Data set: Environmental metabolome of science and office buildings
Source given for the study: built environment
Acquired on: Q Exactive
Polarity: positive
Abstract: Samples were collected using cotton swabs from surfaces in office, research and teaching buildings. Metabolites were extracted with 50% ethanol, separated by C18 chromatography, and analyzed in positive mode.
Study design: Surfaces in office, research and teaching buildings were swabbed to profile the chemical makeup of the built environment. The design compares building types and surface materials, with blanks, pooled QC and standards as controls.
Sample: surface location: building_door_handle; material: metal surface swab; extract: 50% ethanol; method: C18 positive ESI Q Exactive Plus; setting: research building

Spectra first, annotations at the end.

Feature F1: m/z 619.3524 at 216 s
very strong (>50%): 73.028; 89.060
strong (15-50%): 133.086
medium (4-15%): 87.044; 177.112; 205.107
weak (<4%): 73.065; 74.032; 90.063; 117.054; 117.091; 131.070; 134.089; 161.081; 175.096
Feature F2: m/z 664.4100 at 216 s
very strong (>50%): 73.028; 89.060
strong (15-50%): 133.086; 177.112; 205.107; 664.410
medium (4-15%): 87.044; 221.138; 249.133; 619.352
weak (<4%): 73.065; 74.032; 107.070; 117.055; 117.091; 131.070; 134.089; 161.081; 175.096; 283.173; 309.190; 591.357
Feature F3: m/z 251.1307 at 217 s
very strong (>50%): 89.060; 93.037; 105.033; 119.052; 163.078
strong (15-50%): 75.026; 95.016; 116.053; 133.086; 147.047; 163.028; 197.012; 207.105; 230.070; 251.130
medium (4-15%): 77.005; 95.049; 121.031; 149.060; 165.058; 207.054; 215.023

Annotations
F1 (619.3524): The ion is C27H55O15+. Likely class: Carboxylic acids and derivatives.
Fragment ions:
  205.107 C9H17O5+
  89.060 C4H9O2+
  87.044 C4H7O2+
  73.028 C3H5O2+
F2 (664.4100): C29H62NO15+; most likely C29H58O15 as [M+NH4]+. No structure assigned. (p = 0.95).
Fragment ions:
  664.410 C29H62NO15+ (precursor)
  619.352 C27H55O15+ (loss of C2H7N)
  249.133 C11H21O6+
  221.138 C10H21O5+
  205.107 C9H17O5+
  89.060 C4H9O2+
  87.044 C4H7O2+
  73.028 C3H5O2+
Possible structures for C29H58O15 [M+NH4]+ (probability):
  0.14 CCOC(=O)CCOCCOCCOCCOCCOCCOCCOCCOCCOCCOCCOCCOCCO
  0.07 CC1(C)OCC(COCOCCOCCOCCOCCOCCOCCOCCOCCOCCOCCOCCO)O1
  0.04 OCCOCCOCCOCCOCCOCCOCCOCCOCCOCCOCCOCCOCCOCC1CO1
  0.75 something else
F3 (251.1307): Precursor ion composition C11H23O4S+; no structure assigned.
Fragment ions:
  251.130 C11H23O4S+ (precursor)
  207.105 C9H19O3S+ (loss of C2H4O)
  165.058 C6H13O3S+ (loss of C5H10O)
  163.078 C7H15O2S+ (loss of C4H8O2)
  147.047 C6H11O2S+
  121.031 C4H9O2S+
  119.052 C5H11OS+
  105.033 C7H5O+
  95.049 C6H7O+
  95.016 C2H7O2S+
  93.037 C3H9OS+
  89.060 C4H9O2+
  77.005 C2H5OS+
  75.026 C3H7S+
